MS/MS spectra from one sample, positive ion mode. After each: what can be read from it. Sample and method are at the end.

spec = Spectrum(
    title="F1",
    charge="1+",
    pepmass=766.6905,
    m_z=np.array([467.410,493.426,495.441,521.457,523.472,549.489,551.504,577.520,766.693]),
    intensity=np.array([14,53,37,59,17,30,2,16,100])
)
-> triacylglycerol; TG 44:1; C47H88O6; [M+NH4]+. Retention time: 588 s.
Peak formulas, by exact mass: 467.410: C29H55O4+; 493.426: C31H57O4+; 495.441: C31H59O4+; 521.457: C33H61O4+; 523.472: C33H63O4+; 549.489: C35H65O4+; 551.504: C35H67O4+; 577.520: C37H69O4+; 766.693: C47H92NO6+ precursor

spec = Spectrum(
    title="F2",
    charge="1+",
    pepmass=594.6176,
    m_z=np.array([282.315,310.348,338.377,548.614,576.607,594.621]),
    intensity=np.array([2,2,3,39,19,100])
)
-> C39H80NO2+; most likely C39H79NO2 as [M+H]+. No structure assigned. Class: Carboxylic acids and derivatives. Confidence 0.97. Retention time: 587 s.
Peak formulas, by exact mass: 310.348: C21H44N+; 338.377: C23H48N+; 548.614: C38H78N+; 576.607: C39H78NO+; 594.621: C39H80NO2+ precursor

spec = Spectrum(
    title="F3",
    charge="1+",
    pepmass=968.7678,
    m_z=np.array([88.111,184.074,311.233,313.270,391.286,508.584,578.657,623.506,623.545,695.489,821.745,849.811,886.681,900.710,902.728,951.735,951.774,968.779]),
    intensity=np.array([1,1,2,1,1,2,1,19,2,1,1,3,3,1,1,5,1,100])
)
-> Ion formula C63H102NO6+; adduct and structure open. Class: Glycerolipids. Confidence 1.00. Retention time: 601 s.
Peak formulas, by exact mass: 391.286: C24H39O4+; 508.584: C35H74N+; 623.545: C45H69N+•; 886.681: C61H90O4+•; 900.710: C58H94NO6+; 968.779: C63H102NO6+ precursor

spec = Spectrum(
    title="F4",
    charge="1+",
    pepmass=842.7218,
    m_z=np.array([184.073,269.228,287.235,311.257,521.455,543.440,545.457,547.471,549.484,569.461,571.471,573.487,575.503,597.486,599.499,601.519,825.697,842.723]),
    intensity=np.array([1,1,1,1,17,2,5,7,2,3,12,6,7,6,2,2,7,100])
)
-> triacylglycerol; TG 50:5; C53H92O6; [M+NH4]+. Only the total of carbons and double bonds is known. Retention time: 588 s.
Peak formulas, by exact mass: 269.228: C20H29+; 311.257: C19H35O3+; 521.455: C33H61O4+; 543.440: C35H59O4+; 545.457: C35H61O4+; 547.471: C35H63O4+; 571.471: C37H63O4+; 573.487: C37H65O4+; 575.503: C37H67O4+; 597.486: C39H65O4+; 601.519: C39H69O4+; 825.697: C53H93O6+; 842.723: C53H96NO6+ precursor

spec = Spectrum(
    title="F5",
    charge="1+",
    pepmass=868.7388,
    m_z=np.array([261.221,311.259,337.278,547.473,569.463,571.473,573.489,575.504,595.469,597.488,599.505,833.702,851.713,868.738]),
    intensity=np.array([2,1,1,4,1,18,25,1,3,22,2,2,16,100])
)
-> Lipid: TG 52:6 (C55H94O6, [M+NH4]+). Sum composition; the individual chains are not resolved. Retention time: 589 s.
Peak formulas, by exact mass: 261.221: C18H29O+; 547.473: C35H63O4+; 571.473: C37H63O4+; 573.489: C37H65O4+; 575.504: C37H67O4+; 595.469: C39H63O4+; 597.488: C39H65O4+; 599.505: C39H67O4+; 833.702: C55H93O5+; 851.713: C55H95O6+; 868.738: C55H98NO6+ precursor

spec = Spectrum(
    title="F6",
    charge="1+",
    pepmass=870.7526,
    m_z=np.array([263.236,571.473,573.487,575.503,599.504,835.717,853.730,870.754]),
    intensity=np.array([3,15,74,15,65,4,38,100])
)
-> Lipid: TG 52:5 (C55H96O6, [M+NH4]+). Sum composition; the individual chains are not resolved. Retention time: 598 s.
Peak formulas, by exact mass: 571.473: C37H63O4+; 573.487: C37H65O4+; 575.503: C37H67O4+; 599.504: C39H67O4+; 835.717: C55H95O5+; 853.730: C55H97O6+; 870.754: C55H100NO6+ precursor

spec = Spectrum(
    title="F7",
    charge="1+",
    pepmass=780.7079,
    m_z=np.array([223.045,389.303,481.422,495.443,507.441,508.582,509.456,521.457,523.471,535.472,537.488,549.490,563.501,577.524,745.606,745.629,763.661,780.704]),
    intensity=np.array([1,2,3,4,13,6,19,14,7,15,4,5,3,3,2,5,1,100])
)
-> Ion formula C48H94NO6+; adduct and structure open. Class: Glycerolipids. Confidence 1.00. Retention time: 597 s.
Peak formulas, by exact mass: 495.443: C31H59O4+; 507.441: C32H59O4+; 508.582: C35H74N+; 509.456: C32H61O4+; 521.457: C33H61O4+; 523.471: C33H63O4+; 535.472: C34H63O4+; 537.488: C34H65O4+; 549.490: C35H65O4+; 563.501: C36H67O4+; 780.704: C48H94NO6+ precursor

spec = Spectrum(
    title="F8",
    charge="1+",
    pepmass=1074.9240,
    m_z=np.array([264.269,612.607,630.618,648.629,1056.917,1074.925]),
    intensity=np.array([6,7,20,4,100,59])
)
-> C66H124NO9+; most likely C66H123NO9 as [M+H]+. No structure assigned. Class: Sphingolipids. Confidence 0.96. Retention time: 594 s.
Peak formulas, by exact mass: 264.269: C18H34N+; 612.607: C42H78NO+; 630.618: C42H80NO2+; 1056.917: C66H122NO8+; 1074.925: C66H124NO9+ precursor
Candidates for C66H123NO9 [M+H]+, with the chance of each: CCCCCCC=CCCCCCCCCCC(=O)OC1C(OCC(NC(=O)CCCCCCCCCCCCCC=CCCCCCCCC)C(O)C=CCCCCCCCCCCCCC)OC(CO)C(O)C1O (in silico) 0.17; other 0.83

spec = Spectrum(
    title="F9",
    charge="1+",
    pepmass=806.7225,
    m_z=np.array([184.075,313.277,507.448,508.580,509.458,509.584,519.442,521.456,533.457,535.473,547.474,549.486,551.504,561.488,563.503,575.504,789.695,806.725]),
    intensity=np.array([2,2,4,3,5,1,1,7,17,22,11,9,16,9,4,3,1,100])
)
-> Level 3: TG 47:2 | C50H92O6 | [M+NH4]+. Retention time: 600 s.
Peak formulas, by exact mass: 313.277: C22H35N+•; 508.580: C35H74N+; 509.458: C32H61O4+; 519.442: C33H59O4+; 521.456: C33H61O4+; 533.457: C34H61O4+; 535.473: C34H63O4+; 547.474: C35H63O4+; 549.486: C35H65O4+; 551.504: C35H67O4+; 561.488: C36H65O4+; 563.503: C36H67O4+; 575.504: C37H67O4+; 789.695: C50H93O6+; 806.725: C50H96NO6+ precursor

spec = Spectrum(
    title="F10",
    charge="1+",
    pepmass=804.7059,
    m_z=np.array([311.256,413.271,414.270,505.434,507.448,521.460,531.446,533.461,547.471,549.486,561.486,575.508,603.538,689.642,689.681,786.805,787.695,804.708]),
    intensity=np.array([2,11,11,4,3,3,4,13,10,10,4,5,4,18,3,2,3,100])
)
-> triacylglycerol; TG 47:3; C50H90O6; [M+NH4]+. Only the total of carbons and double bonds is known. Retention time: 588 s.
Peak formulas, by exact mass: 413.271: C26H37O4+; 547.471: C35H63O4+; 549.486: C35H65O4+; 561.486: C36H65O4+; 603.538: C39H71O4+; 689.642: C45H85O4+; 689.681: C46H89O3+; 804.708: C50H94NO6+ precursor

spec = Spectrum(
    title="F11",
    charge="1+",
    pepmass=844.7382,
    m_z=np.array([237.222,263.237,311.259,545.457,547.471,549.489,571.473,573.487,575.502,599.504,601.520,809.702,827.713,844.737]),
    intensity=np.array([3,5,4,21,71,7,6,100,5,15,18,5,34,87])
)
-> triacylglycerol; TG 50:4; C53H94O6; [M+NH4]+. Only the total of carbons and double bonds is known. Retention time: 595 s.
Peak formulas, by exact mass: 263.237: C18H31O+; 545.457: C35H61O4+; 547.471: C35H63O4+; 549.489: C35H65O4+; 571.473: C37H63O4+; 573.487: C37H65O4+; 575.502: C37H67O4+; 599.504: C39H67O4+; 601.520: C39H69O4+; 809.702: C53H93O5+; 827.713: C53H95O6+; 844.737: C53H98NO6+ precursor

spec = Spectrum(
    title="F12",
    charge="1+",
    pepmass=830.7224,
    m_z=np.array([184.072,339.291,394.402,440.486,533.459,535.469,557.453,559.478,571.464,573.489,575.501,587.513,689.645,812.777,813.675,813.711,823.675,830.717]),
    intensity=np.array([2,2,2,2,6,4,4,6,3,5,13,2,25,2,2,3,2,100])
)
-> Level 3: TG 49:4 | C52H92O6 | [M+NH4]+. Only the total of carbons and double bonds is known. Retention time: 591 s.
Peak formulas, by exact mass: 339.291: C21H39O3+; 533.459: C34H61O4+; 573.489: C37H65O4+; 575.501: C37H67O4+; 689.645: C45H85O4+; 830.717: C52H96NO6+ precursor

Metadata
Sample origin: Mus musculus
Study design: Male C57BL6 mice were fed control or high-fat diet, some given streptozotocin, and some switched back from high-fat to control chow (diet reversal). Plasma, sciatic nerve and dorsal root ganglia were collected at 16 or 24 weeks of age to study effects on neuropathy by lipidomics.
Strain: C57BL/6
Treatment: control diet
Material: dorsal root ganglia
Time: 16 weeks of age
Study: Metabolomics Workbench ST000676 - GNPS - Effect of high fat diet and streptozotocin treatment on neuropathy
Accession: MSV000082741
